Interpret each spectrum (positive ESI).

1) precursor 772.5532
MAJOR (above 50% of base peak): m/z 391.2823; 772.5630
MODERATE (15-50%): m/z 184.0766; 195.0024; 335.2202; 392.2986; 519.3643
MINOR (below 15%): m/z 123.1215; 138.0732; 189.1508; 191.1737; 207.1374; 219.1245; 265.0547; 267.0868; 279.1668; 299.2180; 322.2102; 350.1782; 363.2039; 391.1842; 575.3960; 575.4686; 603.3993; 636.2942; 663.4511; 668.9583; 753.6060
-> No confident match or formula. Retention time: 598 s.

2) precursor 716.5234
MAJOR (above 50% of base peak): m/z 575.4994 [C37H67O4+]
MODERATE (15-50%): m/z 184.0712; 333.2386; 576.5001; 577.5189 [C37H69O4+]
MINOR (below 15%): m/z 95.0855 [C7H11+]; 109.0656 [C7H9O+]; 109.0967; 135.1178 [C10H15+]; 137.1307; 173.0527; 239.2306; 263.2344 [C18H31O+]; 264.2394; 293.1046; 306.2835; 313.2685; 325.0816 [C15H18O6P+]; 333.1774; 337.2611; 338.2878; 367.2494; 373.1976; 405.2692; 423.3576 [C23H52O4P+]; 585.3614; 713.4560; 714.4036
-> Ion formula C39H75NO8P+; adduct and structure open. Likely class: Glycerophospholipids. Estimated probability 0.99. Retention time: 443 s.

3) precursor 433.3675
MAJOR (above 50% of base peak): m/z 157.1009 [C12H13+]; 159.1168 [C12H15+]; 379.3333 [C28H43+]
MODERATE (15-50%): m/z 109.1053; 121.1029; 131.0846 [C10H11+]; 133.0981; 135.1162 [C10H15+]; 145.1008 [C11H13+]; 147.1202; 149.1333 [C11H17+]; 161.1321 [C12H17+]; 171.1183; 173.1367; 175.1172; 175.1495; 177.1317; 185.1310 [C14H17+]; 187.1503; 211.1485 [C16H19+]; 243.2141; 253.1991; 285.2561 [C21H33+]; 295.2483; 380.3368; 397.3447 [C28H45O+]; 415.3616
MINOR (below 15%): m/z 107.0887
-> Ion formula C28H49O3+; adduct and structure open. Likely class: Steroids and steroid derivatives. Estimated probability 0.98. Retention time: 559 s.

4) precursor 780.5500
MAJOR (above 50% of base peak): m/z 146.9743; 184.0690; 597.4867; 721.4838
MODERATE (15-50%): m/z 120.9644; 164.0091; 575.5089; 576.5045; 616.5247; 637.5107; 722.4844; 735.4824; 778.5159
MINOR (below 15%): m/z 109.0974; 127.1053; 127.1424; 145.9922; 191.9855; 253.9654; 263.2290; 277.9034; 465.2408; 525.3138; 598.4851; 598.5274; 615.5471 [C37H76O4P+]; 617.5829; 722.7347
-> Ion formula C42H80NNaO8P+; adduct and structure open. Another ion of the same compound would help confirm this. Estimated probability 0.92. Retention time: 729 s.

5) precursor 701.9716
MAJOR (above 50% of base peak): m/z 644.0101 [C20H23BrNO18+]
MODERATE (15-50%): m/z 602.0185 [C19H22BrFNO15+]
MINOR (below 15%): m/z 157.0074; 229.9902; 370.9063; 429.1629; 520.0352; 546.7985; 566.7200; 640.1982; 642.9604; 645.0135; 659.9744; 679.9789; 685.9550; 693.0596; 693.9838
-> Ion C20H23BrFKNO18+; neutral C20H23BrFNO18, RDBE 9; structure open. Retention time: 840 s.

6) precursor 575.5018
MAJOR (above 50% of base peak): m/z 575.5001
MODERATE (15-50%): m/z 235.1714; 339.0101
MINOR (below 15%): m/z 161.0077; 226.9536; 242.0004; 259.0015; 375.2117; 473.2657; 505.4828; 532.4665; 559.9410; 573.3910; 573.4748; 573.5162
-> Unassigned. Retention time: 645 s.

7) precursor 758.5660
MAJOR (above 50% of base peak): m/z 184.0733 [C5H15NO4P+]
MODERATE (15-50%): m/z 575.4626 [C36H63O5+]
MINOR (below 15%): m/z 136.0901; 181.0729; 184.1223; 185.0667; 195.0053 [C5H8O6P+]; 213.1621 [C16H21+]; 213.1937; 219.0982; 301.2130 [C20H29O2+]; 310.2404; 333.1958; 407.2858; 412.1790; 436.3566 [C23H51NO4P+]; 445.3477; 576.4267; 588.4854; 591.4776; 598.9174; 599.4172; 649.4435; 697.0551; 755.4590; 756.4960; 756.6312; 757.0013
-> Lipid: PC 34:2 (C42H80NO8P, [M+H]+). Retention time: 670 s.

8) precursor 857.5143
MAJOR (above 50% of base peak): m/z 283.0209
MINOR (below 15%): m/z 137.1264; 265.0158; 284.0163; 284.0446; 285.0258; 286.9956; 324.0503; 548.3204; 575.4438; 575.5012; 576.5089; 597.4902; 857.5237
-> C43H79NaO13P+; most likely C43H79O13P as [M+Na]+. No structure assigned. Likely class: Glycerophospholipids. Estimated probability 0.94. Retention time: 733 s.

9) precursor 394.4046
MAJOR (above 50% of base peak): m/z 312.3263 [C20H42NO+]
MODERATE (15-50%): m/z 313.3302; 394.4070 [C26H52NO+ precursor]
-> C26H52NO+; most likely C26H51NO as [M+H]+. No structure assigned. Likely class: Fatty Acyls. Estimated probability 0.94. Retention time: 558 s.
Possible structures for C26H51NO [M+H]+ (probability): CCCCCCCCCCCCCCCCCCCC(=O)NC1CCCCC1 (in silico): 0.17; not listed: 0.83

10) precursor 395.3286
MAJOR (above 50% of base peak): m/z 157.0975; 197.1317 [C15H17+]; 199.1476 [C15H19+]; 211.1486 [C16H19+]; 213.1643 [C16H21+]; 251.1779 [C19H23+]; 253.1949 [C19H25+]
MODERATE (15-50%): m/z 131.0852 [C10H11+]; 133.0984; 159.1156 [C12H15+]; 169.0963; 171.1180; 183.1171 [C14H15+]; 185.1329 [C14H17+]; 195.1154 [C15H15+]; 200.1505; 209.1282; 214.1640; 223.1451; 225.1619 [C17H21+]; 236.1502; 237.1620 [C18H21+]; 252.1806; 269.1947; 307.2446; 311.2313; 377.3175 [C28H41+]; 395.3325 [C28H43O+ precursor]
-> Ion formula C28H43O+; adduct and structure open. Likely class: Steroids and steroid derivatives. Estimated probability 1.00. Retention time: 488 s.
Possible structures (probability): Cerevisterol, CC(C)C(C)C=CC(C)C1CCC2C3=CC(O)C4(O)CC(O)CCC4(C)C3CCC21C as [M+H-2H2O]+: 0.31; ergosta-5,7,22,24(28)-tetraen-3beta-ol, C=C(C=CC(C)C1CCC2C3=CC=C4CC(O)CCC4(C)C3CCC21C)C(C)C as [M+H]+: 0.14; 2beta,3beta,12alpha-trihydroxyergosta-7,22-diene, CC(C)C(C)C=CC(C)C1CCC2C3=CCC4CC(O)C(O)CC4(C)C3CC(O)C21C as [M+H-2H2O]+: 0.06; not listed: 0.49

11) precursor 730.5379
MAJOR (above 50% of base peak): m/z 366.3765; 589.5184 [C38H69O4+]
MODERATE (15-50%): m/z 367.3774; 590.5276 [C34H73NO4P+]
MINOR (below 15%): m/z 95.0855 [C7H11+]; 97.0984; 117.0686 [C9H9+]; 121.0979; 123.1171; 161.1330; 184.0750; 253.1987; 253.2523 [C17H33O+]; 257.2287; 262.2521; 263.2430; 284.2971; 285.3096; 306.2750; 366.4210; 576.5073; 591.5400; 618.3890; 727.3748; 728.3455; 728.3945; 728.4669; 728.5075
-> PE 35:2, C40H76NO8P, [M+H]+; phosphatidylethanolamine by its class-specific fragments. Retention time: 530 s.

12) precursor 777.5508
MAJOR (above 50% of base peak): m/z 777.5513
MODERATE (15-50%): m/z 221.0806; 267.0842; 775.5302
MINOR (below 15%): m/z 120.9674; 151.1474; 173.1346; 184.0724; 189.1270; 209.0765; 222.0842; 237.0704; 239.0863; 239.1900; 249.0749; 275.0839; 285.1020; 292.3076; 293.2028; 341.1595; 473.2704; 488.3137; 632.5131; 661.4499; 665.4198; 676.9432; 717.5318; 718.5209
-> Unassigned. Retention time: 590 s.

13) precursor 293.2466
MAJOR (above 50% of base peak): m/z 95.0844 [C7H11+]
MODERATE (15-50%): m/z 97.0685; 107.0849 [C8H11+]; 109.1000 [C8H13+]; 110.1003; 121.0941; 131.0855 [C10H11+]; 133.1019 [C10H13+]; 135.1170 [C10H15+]; 143.0555; 145.1007 [C11H13+]; 149.1330 [C11H17+]; 159.1159 [C12H15+]; 173.1294; 177.1241
MINOR (below 15%): m/z 97.1013 [C7H13+]; 115.0532 [C9H7+]; 129.0610; 147.1144; 155.0820; 163.1058; 164.1181; 177.1739; 178.0834; 201.1645; 208.1013; 209.0977; 243.1901
-> Ion formula C19H33O2+; adduct and structure open. Estimated probability 0.96. Retention time: 415 s.

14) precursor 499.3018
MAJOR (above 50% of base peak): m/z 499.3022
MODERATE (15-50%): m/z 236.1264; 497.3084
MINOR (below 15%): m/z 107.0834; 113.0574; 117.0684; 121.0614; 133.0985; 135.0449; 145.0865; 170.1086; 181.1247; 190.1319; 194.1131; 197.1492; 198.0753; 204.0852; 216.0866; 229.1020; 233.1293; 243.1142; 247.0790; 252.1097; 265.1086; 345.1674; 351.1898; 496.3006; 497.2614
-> Unassigned. Retention time: 456 s.

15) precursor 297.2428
MAJOR (above 50% of base peak): m/z 183.1387 [C11H19O2+]
MODERATE (15-50%): m/z 95.0865 [C7H11+]; 169.1591 [C11H21O+]; 251.2408
MINOR (below 15%): m/z 96.0857; 107.0850 [C8H11+]; 109.0064; 111.0794 [C7H11O+]; 121.1016 [C9H13+]; 122.1048; 123.0823; 127.0756 [C7H11O2+]; 133.0901; 135.1141; 137.1320 [C10H17+]; 141.1012; 141.1296; 164.1573; 170.1652; 183.1967; 184.1438; 201.1145; 211.1407; 225.2417; 234.2405; 238.1167; 261.2335; 279.2139
-> Ion formula C18H33O3+; adduct and structure open. Estimated probability 0.90. Retention time: 393 s.

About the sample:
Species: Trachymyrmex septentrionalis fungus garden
Instrument: maXis
Method: C18 UHPLC, maXis Q-TOF ESI
Extract: DCM:MeOH 2:1
Material: fungus garden
Project: 20180213 NSF FGA metadata MassIVE
